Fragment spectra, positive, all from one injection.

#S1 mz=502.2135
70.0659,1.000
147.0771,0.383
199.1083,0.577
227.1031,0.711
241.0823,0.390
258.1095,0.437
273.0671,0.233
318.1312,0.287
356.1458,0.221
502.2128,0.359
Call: Ion C20H32N5O10+, likely [M+H]+ of C20H31N5O10; structure open. Estimated probability 0.97. RT 168 s.
Fragment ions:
- m/z 502.2128 precursor
- m/z 356.1458 C15H22N3O7+
- m/z 318.1312 C12H20N3O7+
- m/z 273.0671 C17H9N2O2+
- m/z 258.1095 C10H16N3O5+
- m/z 241.0823 C10H13N2O5+
- m/z 227.1031 C10H15N2O4+
- m/z 199.1083 C9H15N2O3+
- m/z 147.0771 C5H11N2O3+
- m/z 70.0659 C4H8N+

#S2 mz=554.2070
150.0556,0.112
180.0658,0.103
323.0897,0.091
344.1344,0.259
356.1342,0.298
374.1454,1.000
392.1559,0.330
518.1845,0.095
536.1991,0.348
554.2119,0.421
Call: Formula C25H25F2N9O4 ([M+H]+), rings plus double bonds: 17. No structure assigned. RT 168 s.
Fragment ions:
- m/z 554.2119 precursor
- m/z 536.1991 C25H24F2N9O3+ (H2O lost)
- m/z 356.1342 C18H16F2N5O+
- m/z 180.0658 C9H10NO3+
- m/z 150.0556 C8H8NO2+

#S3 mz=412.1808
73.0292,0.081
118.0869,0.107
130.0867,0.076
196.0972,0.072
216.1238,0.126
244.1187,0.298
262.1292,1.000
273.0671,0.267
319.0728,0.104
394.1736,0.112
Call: Ion formula C16H30NO11+; adduct and structure open. Class: Carboxylic acids and derivatives. Estimated probability 0.97. RT 168 s.
Fragment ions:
- m/z 394.1736 C16H28NO10+ (H2O lost)
- m/z 262.1292 C11H20NO6+
- m/z 244.1187 C11H18NO5+
- m/z 216.1238 C10H18NO4+
- m/z 196.0972 C10H14NO3+
- m/z 130.0867 C6H12NO2+
- m/z 118.0869 C5H12NO2+
- m/z 73.0292 C3H5O2+

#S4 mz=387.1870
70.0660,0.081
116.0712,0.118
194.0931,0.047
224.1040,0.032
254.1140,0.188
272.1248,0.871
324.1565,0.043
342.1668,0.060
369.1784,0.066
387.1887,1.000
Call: Ion C16H27N4O7+, likely [M+H]+ of C16H26N4O7; structure open. Estimated probability 0.88. RT 169 s.
Fragment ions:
- m/z 387.1887 precursor
- m/z 369.1784 C16H25N4O6+ (H2O lost)
- m/z 342.1668 C15H24N3O6+ (CH3NO lost)
- m/z 324.1565 C15H22N3O5+ (CH5NO2 lost)
- m/z 272.1248 C11H18N3O5+
- m/z 254.1140 C11H16N3O4+
- m/z 194.0931 C9H12N3O2+
- m/z 116.0712 C5H10NO2+
- m/z 70.0660 C4H8N+

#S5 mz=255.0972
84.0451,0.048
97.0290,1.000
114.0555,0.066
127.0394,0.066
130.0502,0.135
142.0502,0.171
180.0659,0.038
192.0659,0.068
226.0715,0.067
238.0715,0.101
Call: Ion formula C11H15N2O5+; adduct and structure open. Estimated probability 0.99. RT 170 s.
Fragment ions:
- m/z 238.0715 C11H12NO5+ (NH3 lost)
- m/z 226.0715 C10H12NO5+ (CH3N lost)
- m/z 192.0659 C10H10NO3+ (CH5NO2 lost)
- m/z 142.0502 C6H8NO3+
- m/z 130.0502 C5H8NO3+
- m/z 127.0394 C6H7O3+
- m/z 114.0555 C5H8NO2+
- m/z 97.0290 C5H5O2+
- m/z 84.0451 C4H6NO+

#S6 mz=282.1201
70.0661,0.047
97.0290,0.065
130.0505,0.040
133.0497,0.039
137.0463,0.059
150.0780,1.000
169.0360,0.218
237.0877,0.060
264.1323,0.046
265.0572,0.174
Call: Ion formula C11H16N5O4+; adduct and structure open. Class: Purine nucleosides. Estimated probability 1.00. RT 170 s.
Fragment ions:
- m/z 169.0360 C5H5N4O3+
- m/z 150.0780 C6H8N5+
- m/z 137.0463 C5H5N4O+
- m/z 130.0505 C5H8NO3+
- m/z 97.0290 C5H5O2+
- m/z 70.0661 C4H8N+

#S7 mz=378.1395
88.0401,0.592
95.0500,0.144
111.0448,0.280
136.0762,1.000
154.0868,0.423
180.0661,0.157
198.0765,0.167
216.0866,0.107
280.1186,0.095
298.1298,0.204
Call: Ion formula C15H24NO10+; adduct and structure open. Estimated probability 0.97. RT 170 s.
Fragment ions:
- m/z 298.1298 C14H20NO6+ (CH4O4 lost)
- m/z 280.1186 C14H18NO5+ (CH6O5 lost)
- m/z 216.0866 C9H14NO5+
- m/z 198.0765 C9H12NO4+
- m/z 180.0661 C9H10NO3+
- m/z 154.0868 C8H12NO2+
- m/z 136.0762 C8H10NO+
- m/z 111.0448 C6H7O2+
- m/z 95.0500 C6H7O+
- m/z 88.0401 C3H6NO2+

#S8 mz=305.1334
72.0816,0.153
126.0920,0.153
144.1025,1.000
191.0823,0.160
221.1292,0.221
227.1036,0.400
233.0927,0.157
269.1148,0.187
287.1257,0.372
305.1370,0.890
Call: Best formula C12H20N2O7 as [M+H]+; not identified further. RT 171 s.
Fragment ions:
- m/z 305.1370 precursor
- m/z 287.1257 C12H19N2O6+ (H2O lost)
- m/z 269.1148 C12H17N2O5+ (2 H2O lost)
- m/z 233.0927 C12H13N2O3+ (H8O4 lost)
- m/z 227.1036 C10H15N2O4+ (C2H6O3 lost)
- m/z 191.0823 C10H11N2O2+
- m/z 144.1025 C7H14NO2+
- m/z 126.0920 C7H12NO+
- m/z 72.0816 C4H10N+

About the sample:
Source given for the study: cereal vinegar sediment (food)
Instrument: Q Exactive HF-X
Preparation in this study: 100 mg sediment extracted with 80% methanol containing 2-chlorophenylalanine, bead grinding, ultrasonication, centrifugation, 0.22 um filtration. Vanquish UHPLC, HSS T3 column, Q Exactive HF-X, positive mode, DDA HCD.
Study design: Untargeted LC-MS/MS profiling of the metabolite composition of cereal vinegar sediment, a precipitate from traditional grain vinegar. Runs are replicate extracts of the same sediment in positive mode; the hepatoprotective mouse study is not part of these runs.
This injection: method: positive mode, HSS T3, Q Exactive HF-X; material: cereal vinegar sediment; extract: 80% methanol
Dataset: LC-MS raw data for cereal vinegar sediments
Tags: cereal vinegar sediment, LC-MS
